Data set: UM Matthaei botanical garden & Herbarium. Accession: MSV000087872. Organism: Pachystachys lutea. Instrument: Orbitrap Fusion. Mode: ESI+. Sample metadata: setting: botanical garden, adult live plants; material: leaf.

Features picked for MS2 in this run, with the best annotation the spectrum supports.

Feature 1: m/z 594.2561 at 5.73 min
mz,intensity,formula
133.1013,4,
147.0439,3,
147.1168,5,C11H15+
163.0388,13,C9H7O3+
173.0234,4,
175.1118,6,C12H15O+
176.1199,6,
187.0391,5,C11H7O3+
193.1220,11,C12H17O2+
211.1326,6,C12H19O3+
213.0541,4,
267.1376,7,C18H19O2+
309.1479,5,C20H21O3+
311.1302,7,
319.1323,6,C21H19O3+
327.1584,4,C20H23O4+
337.1432,73,C21H21O4+
355.1539,100,C21H23O5+
373.1649,22,C21H25O6+
385.1463,6,
386.1511,8,
398.1946,3,
416.2064,16,C23H30NO6+
434.2165,19,C23H32NO7+
576.2413,4,
-> The ion is C29H40NO12+.

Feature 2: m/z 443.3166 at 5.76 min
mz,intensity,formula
69.0708,9,C5H9+
81.0704,10,C6H9+
95.0861,12,C7H11+
109.1014,13,C8H13+
121.1011,9,C9H13+
123.1172,14,C9H15+
135.0800,13,C9H11O+
139.1117,10,C9H15O+
149.1321,8,C11H17+
151.0754,100,C9H11O2+
161.0968,14,C11H13O+
175.1115,53,C12H15O+
177.0910,22,C11H13O2+
187.1123,14,C13H15O+
189.1277,27,C13H17O+
191.1067,74,C12H15O2+
199.1121,13,C14H15O+
201.1269,10,C14H17O+
203.1059,8,
205.1222,30,C13H17O2+
301.8502,7,
305.2476,9,C20H33O2+
378.8506,7,
379.2990,8,C27H39O+ (loss of CH2O2 + H2O)
397.3104,21,C27H41O2+ (loss of CH2O2)
399.1994,16,
425.3051,64,C28H41O3+ (loss of H2O)
443.3164,68,C28H43O4+ precursor
-> The ion is C28H43O4+. Class: Prenol lipids.

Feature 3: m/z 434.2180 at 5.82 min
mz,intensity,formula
79.0550,4,C6H7+
81.0339,5,C5H5O+
81.0704,5,C6H9+
133.1015,10,C10H13+
147.1170,13,C11H15+
157.1015,8,C12H13+
163.0390,40,C9H7O3+
173.0238,7,
175.1118,18,C12H15O+
176.1194,13,C12H16O+•
177.1277,5,C12H17O+
187.0388,13,C11H7O3+
193.1222,20,C12H17O2+
199.0395,4,C12H7O3+
211.1323,8,C12H19O3+
213.0549,11,C13H9O3+
225.0544,6,C14H9O3+
239.0717,6,
267.1383,7,C18H19O2+
309.1485,11,C20H21O3+
311.1277,7,
319.1328,8,C21H19O3+
327.1587,6,C20H23O4+
337.1433,100,C21H21O4+ (loss of C2H11NO3)
355.1539,62,C21H23O5+ (loss of C2H9NO2)
373.1660,6,C21H25O6+ (loss of C2H7NO)
398.1953,7,C23H28NO5+ (loss of 2 H2O)
416.2066,9,C23H30NO6+ (loss of H2O)
-> The ion is C23H32NO7+.

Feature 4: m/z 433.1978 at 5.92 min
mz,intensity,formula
68.9787,3,
96.0449,4,C5H6NO+
159.0125,4,
196.0968,6,C10H14NO3+
206.0814,67,C11H12NO3+
218.1602,4,
228.1231,100,C11H18NO4+
252.1220,5,
284.9109,4,
288.9379,4,
299.1037,13,C16H15N2O4+
309.0888,6,
320.3459,5,
327.0977,12,
331.1288,12,C17H19N2O5+
341.1126,16,
359.1228,5,C18H19N2O6+ (loss of C4H10O)
373.1706,4,
415.1872,16,C22H27N2O6+ (loss of H2O)
433.1962,82,C22H29N2O7+ precursor
-> The ion is C22H29N2O7+.

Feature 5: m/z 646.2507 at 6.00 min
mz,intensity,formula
147.0442,19,C9H7O2+
175.0390,14,C10H7O3+
190.0860,10,C11H12NO2+
207.0653,100,C11H11O4+
208.0969,6,C11H14NO3+
646.2493,4,C32H40NO13+ precursor
-> The ion is C32H40NO13+.

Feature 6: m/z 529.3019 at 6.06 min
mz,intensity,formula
133.1010,3,
147.1166,4,
257.1902,11,C18H25O+
275.2006,79,C18H27O2+
293.2107,10,C18H29O3+
349.2373,100,C21H33O4+
367.2473,4,
-> Ion C27H45O10+, likely [M+H]+ of C27H44O10; structure open. Class: Fatty Acyls.
Candidates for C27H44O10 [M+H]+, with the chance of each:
  CCC=CCC1C(=O)C=CC1CCCCCCCC(=O)OCC(O)COC1OC(CO)C(O)C(O)C1O, p=0.13
  not listed, p=0.87

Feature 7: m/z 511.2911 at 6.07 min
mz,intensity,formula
61.0294,6,C2H5O2+
73.0291,4,C3H5O2+
81.0341,4,
85.0291,8,C4H5O2+
91.0398,7,C3H7O3+
97.0289,5,C5H5O2+
109.0292,6,C6H5O2+
111.0809,4,C7H11O+
127.0396,10,C6H7O3+
131.8986,4,
133.1017,9,C10H13+
147.1177,5,C11H15+
159.1164,4,
207.1374,4,
209.1527,5,
247.2063,4,C17H27O+
257.1910,9,C18H25O+
275.2005,100,C18H27O2+
293.2128,10,
349.2380,25,C21H33O4+
391.2481,6,C23H35O5+
-> The ion is C27H43O9+.
Candidates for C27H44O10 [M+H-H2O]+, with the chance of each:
  CCC=CCC1C(=O)C=CC1CCCCCCCC(=O)OCC(O)COC1OC(CO)C(O)C(O)C1O, p=0.26
  not listed, p=0.74

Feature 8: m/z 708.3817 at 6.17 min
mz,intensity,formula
257.1893,5,C18H25O+
275.2007,46,C18H27O2+
293.2112,6,C18H29O3+
349.2373,100,C21H33O4+
367.2479,30,C21H35O5+
-> Ion C33H58NO15+, likely [M+NH4]+ of C33H54O15; structure open. Class: Fatty Acyls.
Candidates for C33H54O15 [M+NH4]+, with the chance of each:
  CCC=CCC1C(=O)C=CC1CCCCCCCC(=O)OC(CO)COC1OC(COC2OC(CO)C(O)C(O)C2O)C(O)C(O)C1O, p=0.11
  CCC=CCC1C(=O)C=CC1CCCCCCCC(=O)OCC(O)COC1OC(COC2OC(CO)C(O)C(O)C2O)C(O)C(O)C1O (in silico), p=0.04
  not listed, p=0.85

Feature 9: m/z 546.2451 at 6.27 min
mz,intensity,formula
147.0448,4,C9H7O2+
176.9915,4,
195.0025,5,C3H9NaO6P+
277.1786,4,
331.1883,3,
331.2611,4,
349.1968,3,
405.2240,40,C21H34NaO6+
423.2350,36,C21H36NaO7+
453.1668,10,
471.1772,13,C20H33NaO9P+ (loss of C3H9NO)
485.1918,24,C21H35NaO9P+ (loss of C2H7NO)
503.2018,100,C21H37NaO10P+ (loss of C2H5N)
546.2444,51,C23H42NNaO10P+ precursor
-> Ion C23H42NNaO10P+, likely [M+Na]+ of C23H42NO10P; structure open.
Candidates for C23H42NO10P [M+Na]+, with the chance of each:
  CCCCCC(O)C=CC1C(O)CC(O)C1CC=CCC(=O)OC(CO)COP(=O)(O)OCCN (in silico), p=0.12
  not listed, p=0.88

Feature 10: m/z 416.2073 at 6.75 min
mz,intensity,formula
62.0608,28,C2H8NO+
119.0860,7,C9H11+
199.0391,19,C12H7O3+
213.0547,8,C13H9O3+
215.0340,3,
217.0496,13,C12H9O4+
225.0545,17,C14H9O3+
227.0706,4,
239.0699,12,C15H11O3+
251.0704,3,
253.0863,6,C16H13O3+
273.1275,4,
291.1372,11,C20H19O2+
301.1221,22,C21H17O2+
309.1492,8,C20H21O3+
319.1330,43,C21H19O3+ (loss of C2H11NO3)
337.1435,100,C21H21O4+ (loss of C2H9NO2)
355.1542,11,C21H23O5+ (loss of C2H7NO)
380.1861,7,C23H26NO4+ (loss of 2 H2O)
381.1688,3,
398.1959,16,C23H28NO5+ (loss of H2O)
-> The ion is C23H30NO6+.

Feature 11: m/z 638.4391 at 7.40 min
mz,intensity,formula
57.0707,5,C4H9+
69.0706,4,
71.0861,4,
81.0705,4,
83.0861,7,C6H11+
85.1017,3,
95.0859,4,C7H11+
109.1014,4,C8H13+
149.1325,11,C11H17+
167.1429,11,C11H19O+
185.1534,4,
228.1950,3,
239.2366,6,C16H31O+
241.1799,21,C14H25O3+
313.2747,5,C19H37O3+
497.4202,100,C30H57O5+
-> The ion is C32H65NO9P+. Class: Glycerophospholipids.

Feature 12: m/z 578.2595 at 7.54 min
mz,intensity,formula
67.0549,5,C5H7+
81.0705,8,C6H9+
104.0710,5,C4H10NO2+
109.1015,6,C8H13+
115.0393,7,C5H7O3+
127.0389,6,C6H7O3+
149.0962,7,C10H13O+
152.0708,11,C8H10NO2+
163.0389,10,C9H7O3+
170.0814,9,C8H12NO3+
188.0921,9,C8H14NO4+
193.1222,6,C12H17O2+
211.1334,5,C12H19O3+
213.0536,5,
267.1388,21,C18H19O2+
311.1283,23,C19H19O4+
311.1646,13,C20H23O3+
327.1590,10,C20H23O4+
329.1390,8,C19H21O5+
337.1428,20,C21H21O4+
355.1537,100,C21H23O5+
373.1640,40,C21H25O6+
416.2060,58,C23H30NO6+
434.2186,9,C23H32NO7+
499.1978,13,C27H31O9+ (loss of C2H9NO2)
542.2394,15,C29H36NO9+ (loss of 2 H2O)
560.2513,18,C29H38NO10+ (loss of H2O)
578.2600,63,C29H40NO11+ precursor
-> Best ion formula, uncertain: C29H40NO11+.

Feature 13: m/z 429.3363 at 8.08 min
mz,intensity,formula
55.0550,6,C4H7+
57.0707,10,C4H9+
69.0706,39,C5H9+
71.0862,5,C5H11+
81.0705,11,C6H9+
83.0861,23,C6H11+
95.0860,13,C7H11+
97.1016,16,C7H13+
109.1015,10,C8H13+
111.1171,10,C8H15+
123.1171,9,C9H15+
125.1326,3,
137.1325,7,C10H17+
151.0755,3,
165.0912,4,
167.0703,100,C9H11O3+
177.0911,3,
179.0703,4,C10H11O3+
203.1065,3,
207.1015,7,C12H15O3+
221.1171,4,
233.1179,5,C14H17O3+
347.2579,4,
429.3355,20,C28H45O3+ precursor
-> The ion is C28H45O3+. Class: Prenol lipids.
